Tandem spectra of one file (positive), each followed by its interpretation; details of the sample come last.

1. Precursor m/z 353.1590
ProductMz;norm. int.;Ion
81.070;1.000;C6H9+
93.070;0.892;C7H9+
91.055;0.859;C7H7+
67.055;0.817;C5H7+
79.055;0.748;C6H7+
81.034;0.669;C5H5O+
105.070;0.627;C8H9+
95.086;0.610;C7H11+
289.143;0.570;
95.049;0.523;C6H7O+
107.086;0.484;C8H11+
207.138;0.452;C13H19O2+
261.148;0.428;C16H21O3+ loss of C2H4O4
177.127;0.422;C12H17O+
119.086;0.413;C9H11+
131.085;0.379;C10H11+
55.019;0.366;C3H3O+
159.117;0.360;C12H15+
55.055;0.354;C4H7+
145.101;0.339;C11H13+
307.154;0.327;
121.065;0.326;C8H9O+
133.101;0.323;C10H13+
69.071;0.303;C5H9+
149.132;0.298;C11H17+
109.101;0.291;C8H13+
117.070;0.285;C9H9+
121.101;0.279;C9H13+
Interpretation: The ion is C18H25O7+. Energy setting: 27.5.
Chance of each structure for C18H26O8 [M+H-H2O]+: 15% C=CCCCCCCCCC1CC2(OC(=O)C(O)C2(O)C(=O)O)C(=O)O1; 85% none of these

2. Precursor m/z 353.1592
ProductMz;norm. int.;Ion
81.071;1.000;C6H9+
91.055;0.970;C7H7+
93.070;0.949;C7H9+
67.055;0.894;C5H7+
289.144;0.890;C17H21O4+ loss of CH2O2 + H2O
79.055;0.838;C6H7+
321.075;0.789;
105.070;0.618;C8H9+
321.112;0.616;
81.034;0.559;C5H5O+
95.086;0.534;C7H11+
107.049;0.530;C7H7O+
261.148;0.511;C16H21O3+ loss of C2H4O4
307.153;0.504;
191.070;0.497;
167.071;0.482;C9H11O3+
95.050;0.470;C6H7O+
69.983;0.426;
131.086;0.418;C10H11+
119.086;0.408;C9H11+
107.086;0.380;C8H11+
55.019;0.376;C3H3O+
117.070;0.376;C9H9+
177.128;0.356;C12H17O+
133.101;0.346;C10H13+
207.137;0.343;
129.070;0.340;C10H9+
121.065;0.305;C8H9O+
Interpretation: The ion is C18H25O7+. Energy setting: 27.5.
Chance of each structure for C18H26O8 [M+H-H2O]+: 15% C=CCCCCCCCCC1CC2(OC(=O)C(O)C2(O)C(=O)O)C(=O)O1; 85% none of these

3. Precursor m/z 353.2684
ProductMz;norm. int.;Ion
81.070;1.000;C6H9+
67.055;0.889;C5H7+
95.086;0.771;C7H11+
93.070;0.576;C7H9+
353.272;0.558;C21H37O4+ (precursor)
79.055;0.531;C6H7+
69.071;0.461;C5H9+
55.055;0.447;C4H7+
109.102;0.421;C8H13+
261.221;0.406;C18H29O+ loss of C3H8O3
107.086;0.401;C8H11+
71.086;0.399;
99.081;0.347;C6H11O+
91.055;0.300;C7H7+
135.117;0.293;C10H15+
121.101;0.286;C9H13+
105.070;0.274;C8H9+
83.086;0.213;C6H11+
147.117;0.212;C11H15+
279.231;0.202;
131.086;0.187;C10H11+
243.211;0.185;C18H27+
97.102;0.163;C7H13+
123.117;0.160;C9H15+
57.034;0.158;C3H5O+
70.979;0.140;
149.132;0.140;C11H17+
145.101;0.132;C11H13+
Interpretation: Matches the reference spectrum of MG 18:3: C21H36O4, ion [M+H]+. The chain is known only by its carbons and double bonds. Energy setting: 27.5.

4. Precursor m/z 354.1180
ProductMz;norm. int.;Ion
174.055;1.000;C10H8NO2+
192.065;0.525;C10H10NO3+
354.118;0.412;C16H20NO8+ (precursor)
146.060;0.155;C9H8NO+
164.070;0.065;C9H10NO2+
118.065;0.057;C8H8N+
94.066;0.047;C6H8N+
122.060;0.046;C7H8NO+
85.029;0.032;
91.054;0.024;
69.034;0.021;
Interpretation: The ion is C16H20NO8+. Energy setting: 27.5.

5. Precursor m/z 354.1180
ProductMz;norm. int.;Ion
146.060;1.000;C9H8NO+
174.055;0.183;C10H8NO2+
192.065;0.116;C10H10NO3+
318.097;0.044;C16H16NO6+ loss of 2 H2O
81.034;0.038;
109.029;0.024;
128.049;0.023;
Interpretation: Ion C16H20NO8+, likely [M+H]+ of C16H19NO8; structure open. Energy setting: 27.5.
Chance of each structure for C16H19NO8 [M+H]+: 14% 2-oxindole-3-acetyl-glucose, O=C(CC1C(=O)Nc2ccccc21)OC1OC(CO)C(O)C(O)C1O; 12% O=C(CC1C(=O)Nc2ccccc21)OC1C(O)C(O)C(O)C(O)C1O (in silico); 74% none of these

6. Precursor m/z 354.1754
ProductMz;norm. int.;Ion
85.029;1.000;C4H5O2+
127.039;0.858;C6H7O3+
105.019;0.722;C3H5O4+
87.008;0.398;C3H3O3+
69.034;0.386;C4H5O+
145.049;0.374;C6H9O4+
97.029;0.350;C5H5O2+
81.034;0.284;C5H5O+
109.029;0.242;C6H5O2+
231.049;0.221;
159.029;0.163;C6H7O5+
99.045;0.134;C5H7O2+
187.060;0.120;C8H11O5+
91.058;0.096;
70.066;0.092;
137.060;0.087;C8H9O2+
73.029;0.084;C3H5O2+
55.019;0.079;C3H3O+
175.075;0.074;C11H11O2+
84.081;0.066;
86.097;0.061;
167.070;0.057;C9H11O3+
205.070;0.054;
53.039;0.053;C4H5+
249.059;0.053;
120.081;0.051;
61.029;0.050;C2H5O2+
337.109;0.048;
Interpretation: Ion C14H28NO9+, likely [M+NH4]+ of C14H24O9; structure open. Energy setting: 27.5.
Chance of each structure for C14H24O9 [M+NH4]+: 7% CC(C)CCOC1OC(COC(=O)CC(=O)O)C(O)C(O)C1O (in silico); 5% CCCCCOC1OC(COC(=O)CC(=O)O)C(O)C(O)C1O (in silico); 88% none of these

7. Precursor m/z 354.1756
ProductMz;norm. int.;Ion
192.123;1.000;C8H18NO4+
62.061;0.499;C2H8NO+
91.058;0.151;
152.070;0.143;C8H10NO2+
174.112;0.142;C8H16NO3+
134.060;0.130;C8H8NO+
88.040;0.115;C3H6NO2+
85.029;0.099;C4H5O2+
285.008;0.057;
97.029;0.055;C5H5O2+
156.102;0.053;C8H14NO2+
163.039;0.052;C9H7O3+
69.034;0.047;C4H5O+
85.065;0.043;C5H9O+
95.050;0.043;C6H7O+
70.066;0.040;C4H8N+
110.072;0.039;
336.101;0.039;
70.030;0.038;
134.036;0.038;
69.071;0.036;
73.047;0.035;
233.075;0.035;
116.986;0.034;
84.081;0.033;
268.978;0.032;
81.034;0.028;
127.039;0.028;
Interpretation: Ion C14H28NO9+, likely [M+H]+ of C14H27NO9; structure open. Likely class: Fatty Acyls. Energy setting: 27.5.

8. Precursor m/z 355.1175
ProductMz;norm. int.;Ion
355.117;1.000;C20H19O6+ (precursor)
201.055;0.316;C12H9O3+
175.075;0.251;C11H11O2+
295.097;0.161;C18H15O4+ loss of C2H4O2
167.070;0.152;C9H11O3+
327.123;0.129;C19H19O5+ loss of CO
137.060;0.127;C8H9O2+
187.060;0.106;C8H11O5+
265.085;0.098;
235.075;0.095;C16H11O2+
267.102;0.094;C17H15O3+ loss of C3H4O3
325.107;0.092;C19H17O5+ loss of CH2O
193.086;0.088;C11H13O3+
205.066;0.088;C15H9O+
251.071;0.081;C16H11O3+
309.111;0.080;
223.076;0.077;C15H11O2+
195.080;0.072;C14H11O+
91.058;0.071;
91.054;0.069;C7H7+
337.106;0.068;
253.085;0.065;
81.034;0.064;C5H5O+
207.080;0.064;C15H11O+
237.091;0.064;C16H13O2+
175.039;0.063;C10H7O3+
241.085;0.062;C15H13O3+
131.049;0.061;C9H7O+
Interpretation: Ion C20H19O6+, likely [M+H]+ of C20H18O6; structure open. Energy setting: 27.5.
Chance of each structure: 21% COc1cc(C2Oc3c(OC)cc(C=CC=O)cc3C2C=O)ccc1O as [M+H]+; 6% COc1cc(C=CC=O)cc(-c2cc(C=CC=O)cc(OC)c2O)c1O as [M+H]+; 3% COc1cc(C2Oc3c(O)cc(C=CC=O)cc3C2CO)cc(OC)c1O as [M+H-H2O]+ (in silico); 70% none of these

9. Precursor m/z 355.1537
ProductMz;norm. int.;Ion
175.075;1.000;C11H11O2+
167.070;0.550;C9H11O3+
119.086;0.466;C9H11+
193.086;0.273;C11H13O3+
355.153;0.225;C21H23O5+ (precursor)
147.080;0.192;C10H11O+
147.117;0.189;C11H15+
169.065;0.182;C12H9O+
105.070;0.180;C8H9+
337.070;0.173;
91.054;0.142;C7H7+
141.070;0.129;C11H9+
161.060;0.129;C10H9O2+
175.111;0.113;
81.070;0.101;C6H9+
109.102;0.099;C8H13+
117.070;0.095;C9H9+
115.054;0.090;C9H7+
70.066;0.086;
294.052;0.070;
125.096;0.069;C8H13O+
133.065;0.068;C9H9O+
201.091;0.067;C13H13O2+
107.086;0.066;C8H11+
93.070;0.065;C7H9+
129.070;0.063;C10H9+
67.055;0.061;C5H7+
79.055;0.060;C6H7+
Interpretation: The ion is C21H23O5+. Energy setting: 27.5.

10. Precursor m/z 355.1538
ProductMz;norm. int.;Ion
175.075;1.000;C11H11O2+
167.070;0.519;C9H11O3+
193.086;0.261;C11H13O3+
355.153;0.213;C21H23O5+ (precursor)
147.080;0.205;C10H11O+
169.065;0.201;C12H9O+
141.070;0.155;C11H9+
161.060;0.113;C10H9O2+
105.070;0.084;C8H9+
115.054;0.082;C9H7+
201.091;0.077;C13H13O2+
119.086;0.075;C9H11+
91.054;0.072;C7H7+
133.065;0.067;C9H9O+
117.070;0.061;C9H9+
132.057;0.061;
129.070;0.058;C10H9+
323.091;0.055;
160.052;0.054;
123.044;0.045;C7H7O2+
128.062;0.043;
191.070;0.043;C11H11O3+
145.065;0.031;
176.079;0.031;
189.091;0.029;
103.055;0.028;
79.055;0.026;
131.049;0.026;
Interpretation: The ion is C21H23O5+. Energy setting: 27.5.

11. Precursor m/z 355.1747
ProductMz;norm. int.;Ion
81.034;1.000;C5H5O+
109.029;0.785;C6H5O2+
147.117;0.473;C11H15+
81.070;0.418;C6H9+
355.177;0.296;C18H27O7+ (precursor)
165.127;0.243;C11H17O+
105.070;0.236;C8H9+
175.075;0.200;C11H11O2+
91.055;0.180;C7H7+
119.086;0.174;C9H11+
229.143;0.162;C12H21O4+
67.055;0.141;C5H7+
123.117;0.132;C9H15+
79.055;0.116;C6H7+
167.070;0.114;C9H11O3+
121.101;0.112;C9H13+
193.122;0.101;C12H17O2+
127.039;0.098;C6H7O3+
99.044;0.089;C5H7O2+
53.039;0.084;C4H5+
93.070;0.079;C7H9+
175.111;0.075;C12H15O+
95.086;0.073;C7H11+
107.086;0.071;C8H11+
69.071;0.068;C5H9+
193.086;0.057;C11H13O3+
69.034;0.049;C4H5O+
97.065;0.049;C6H9O+
Interpretation: The ion is C18H27O7+. Energy setting: 27.5.

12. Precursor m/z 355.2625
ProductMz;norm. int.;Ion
161.132;1.000;C12H17+
105.070;0.644;C8H9+
355.263;0.615;C24H35O2+ (precursor)
149.132;0.527;C11H17+
119.086;0.448;C9H11+
95.086;0.442;C7H11+
81.070;0.414;C6H9+
93.070;0.395;C7H9+
147.117;0.389;C11H15+
107.086;0.369;C8H11+
133.101;0.280;C10H13+
145.101;0.276;C11H13+
67.055;0.265;C5H7+
79.055;0.254;C6H7+
159.117;0.246;C12H15+
108.081;0.225;
91.054;0.217;C7H7+
285.090;0.216;
121.101;0.200;C9H13+
55.055;0.178;C4H7+
69.071;0.174;C5H9+
109.101;0.171;C8H13+
194.154;0.157;
131.086;0.155;C10H11+
252.141;0.116;
189.033;0.113;
130.050;0.105;
135.117;0.102;C10H15+
Interpretation: The ion is C24H35O2+. Energy setting: 27.5.

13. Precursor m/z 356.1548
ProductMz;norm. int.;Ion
85.029;1.000;C4H5O2+
105.019;0.877;C3H5O4+
127.039;0.669;C6H7O3+
87.008;0.484;C3H3O3+
70.066;0.397;
91.058;0.391;
109.029;0.390;C6H5O2+
97.029;0.370;C5H5O2+
147.044;0.351;C9H7O2+
69.034;0.336;C4H5O+
145.050;0.321;C6H9O4+
81.034;0.314;C5H5O+
137.059;0.236;C8H9O2+
231.050;0.208;
84.081;0.205;
119.050;0.163;C8H7O+
72.081;0.143;
195.029;0.140;C9H7O5+
73.065;0.139;C4H9O+
148.075;0.128;
99.044;0.118;C5H7O2+
286.011;0.117;
73.048;0.113;
55.019;0.112;C3H3O+
163.039;0.109;C9H7O3+
159.029;0.097;C6H7O5+
86.097;0.096;
129.102;0.095;
Interpretation: The ion is C13H26NO10+. Energy setting: 27.5.

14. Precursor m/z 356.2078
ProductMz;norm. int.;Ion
91.055;1.000;C7H7+
356.208;0.524;C19H26N5O2+ (precursor)
226.109;0.261;C12H12N5+
324.182;0.161;C18H22N5O+ loss of CH4O
71.050;0.041;C4H7O+
81.071;0.034;
148.062;0.034;
338.269;0.024;
Interpretation: Formula C19H25N5O2 ([M+H]+), rings plus double bonds: 10. No structure assigned. Energy setting: 27.5.

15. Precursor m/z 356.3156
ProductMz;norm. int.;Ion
72.081;1.000;C4H10N+
118.086;0.432;C5H12NO2+
55.055;0.101;C4H7+
57.071;0.068;C4H9+
95.086;0.050;C7H11+
71.086;0.041;C5H11+
81.070;0.037;
67.055;0.024;
69.071;0.024;
83.086;0.023;
85.102;0.021;
Interpretation: Ion C21H42NO3+, likely [M+H]+ of C21H41NO3; structure open. Energy setting: 27.5.
Chance of each structure for C21H41NO3 [M+H]+: 30% N-Palmitoyl valine, CCCCCCCCCCCCCCCC(=O)NC(C(=O)O)C(C)C; 4% 2-(hexadecanoylamino)pentanoic acid, CCCCCCCCCCCCCCCC(=O)NC(CCC)C(=O)O; 66% none of these

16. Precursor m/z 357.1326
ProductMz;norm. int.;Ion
137.060;1.000;C8H9O2+
357.133;0.469;C20H21O6+ (precursor)
203.070;0.447;C12H11O3+
215.070;0.364;C13H11O3+
307.096;0.349;
327.122;0.306;
177.054;0.302;C10H9O3+
277.085;0.269;
309.111;0.257;
55.019;0.209;C3H3O+
321.112;0.198;
219.080;0.173;C16H11O+
247.075;0.170;C17H11O2+
161.060;0.169;C10H9O2+
185.059;0.154;C12H9O2+
289.085;0.152;
339.121;0.148;
249.090;0.141;
175.076;0.139;C11H11O2+
165.055;0.133;C9H9O3+
235.075;0.128;C16H11O2+
218.073;0.127;C16H10O+•
91.055;0.125;C7H7+
264.078;0.120;C17H12O3+•
122.036;0.119;C7H6O2+•
234.068;0.118;C16H10O2+•
207.081;0.117;C15H11O+
115.054;0.111;C9H7+
Interpretation: The ion is C20H21O6+. Energy setting: 27.5.
Chance of each structure: 17% Balanophonin, COc1cc(C2Oc3c(OC)cc(C=CC=O)cc3C2CO)ccc1O as [M+H]+; 4% Erythro-Guaiacylglycerol-beta-coniferyl aldehyde ether, COc1cc(C(O)C(CO)Oc2ccc(C=CC=O)cc2OC)ccc1O as [M+H-H2O]+; 3% Pluviatilol, COc1cc(C2OCC3C(c4ccc5c(c4)OCO5)OCC23)ccc1O as [M+H]+; 76% none of these

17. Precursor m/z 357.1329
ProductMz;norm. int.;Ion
137.060;1.000;C8H9O2+
307.096;0.984;
321.112;0.671;C20H17O4+ loss of 2 H2O
289.086;0.502;C19H13O3+ loss of CH8O3
165.055;0.452;C9H9O3+
219.080;0.411;C16H11O+
261.091;0.384;C18H13O2+ loss of C2H8O4
339.122;0.382;C20H19O5+ loss of H2O
247.075;0.380;C17H11O2+
218.073;0.340;C16H10O+•
161.060;0.319;C10H9O2+
246.068;0.291;C17H10O2+•
55.019;0.289;C3H3O+
277.086;0.274;C18H13O3+ loss of C2H8O3
191.085;0.239;C15H11+
264.078;0.236;
235.075;0.234;
263.070;0.232;C17H11O3+ loss of C3H10O3
122.036;0.217;C7H6O2+•
309.112;0.214;
327.122;0.212;
274.063;0.189;C18H10O3+•
207.080;0.179;C15H11O+
275.070;0.175;C18H11O3+ loss of C2H10O3
189.070;0.168;C15H9+
279.102;0.168;C18H15O3+ loss of C2H6O3
234.067;0.161;
190.078;0.157;C15H10+•
Interpretation: The ion is C20H21O6+. Energy setting: 27.5.

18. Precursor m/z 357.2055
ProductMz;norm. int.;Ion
165.055;1.000;C9H9O3+
287.164;0.613;C18H23O3+ loss of C4H6O
123.117;0.121;C9H15+
137.060;0.066;C8H9O2+
81.070;0.037;
109.065;0.035;
109.102;0.024;
135.117;0.024;
127.039;0.023;
95.086;0.022;
288.167;0.022;
Interpretation: The ion is C22H29O4+. Energy setting: 27.5.

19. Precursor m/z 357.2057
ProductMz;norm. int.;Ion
165.055;1.000;C9H9O3+
287.164;0.465;C18H23O3+ loss of C4H6O
123.117;0.118;C9H15+
137.060;0.076;C8H9O2+
109.065;0.061;C7H9O+
81.071;0.041;C6H9+
179.070;0.028;
153.055;0.021;
Interpretation: The ion is C22H29O4+. Energy setting: 27.5.

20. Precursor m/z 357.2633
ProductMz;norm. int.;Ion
95.086;1.000;C7H11+
81.070;0.876;C6H9+
97.102;0.766;C7H13+
67.055;0.655;C5H7+
55.055;0.487;C4H7+
76.022;0.473;
109.101;0.441;C8H13+
179.049;0.397;
93.070;0.385;C7H9+
162.022;0.347;
69.071;0.316;C5H9+
107.086;0.302;C8H11+
143.107;0.297;C8H15O2+
151.148;0.293;C11H19+
121.101;0.292;C9H13+
119.086;0.289;C9H11+
137.060;0.269;C8H9O2+
105.070;0.264;C8H9+
79.055;0.250;C6H7+
179.143;0.195;C12H19O+
91.054;0.189;C7H7+
321.242;0.187;
123.117;0.170;C9H15+
84.045;0.164;
81.034;0.156;C5H5O+
125.096;0.154;C8H13O+
116.017;0.153;
147.117;0.146;C11H15+
Interpretation: The ion is C20H37O5+. Energy setting: 27.5.

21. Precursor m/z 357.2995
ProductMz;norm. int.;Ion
69.071;1.000;C5H9+
95.086;0.925;C7H11+
81.071;0.858;C6H9+
121.101;0.781;C9H13+
55.055;0.694;C4H7+
67.055;0.675;C5H7+
57.071;0.641;C4H9+
165.055;0.637;
93.070;0.596;C7H9+
83.086;0.593;C6H11+
135.117;0.582;C10H15+
247.242;0.563;C18H31+
97.102;0.513;C7H13+
109.102;0.458;C8H13+
79.055;0.447;C6H7+
107.086;0.421;C8H11+
71.086;0.419;C5H11+
265.253;0.362;C18H33O+ loss of C3H8O3
149.132;0.267;C11H17+
287.164;0.265;
123.117;0.255;C9H15+
88.076;0.254;
97.065;0.243;C6H9O+
70.066;0.208;
164.985;0.207;
91.055;0.189;C7H7+
57.034;0.188;C3H5O+
339.287;0.167;
Interpretation: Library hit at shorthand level: MG 18:1 | C21H40O4 | [M+H]+. Energy setting: 27.5.

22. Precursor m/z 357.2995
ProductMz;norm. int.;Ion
69.071;1.000;C5H9+
121.101;0.888;C9H13+
81.070;0.865;C6H9+
55.055;0.834;C4H7+
95.086;0.794;C7H11+
135.117;0.666;C10H15+
93.070;0.658;C7H9+
67.055;0.649;C5H7+
83.086;0.644;C6H11+
265.253;0.595;C18H33O+ loss of C3H8O3
107.086;0.564;C8H11+
79.055;0.537;C6H7+
247.243;0.485;C18H31+
109.101;0.481;C8H13+
57.071;0.420;C4H9+
339.290;0.375;C21H39O3+ loss of H2O
97.102;0.361;C7H13+
149.133;0.350;C11H17+
97.065;0.283;C6H9O+
88.076;0.241;
70.066;0.230;
71.086;0.201;C5H11+
111.117;0.188;C8H15+
85.102;0.147;C6H13+
123.117;0.134;C9H15+
111.081;0.128;C7H11O+
57.034;0.117;C3H5O+
343.157;0.111;
Interpretation: [M+H]+ of MG 18:1, C21H40O4; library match, given at the level the spectrum supports. Energy setting: 27.5.

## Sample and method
Species named by the depositors: Passiflora edulis
Acquired on: Q Exactive
Study: Reference metabolome of Passiflora edulis, several tissues, redundant spectra removed
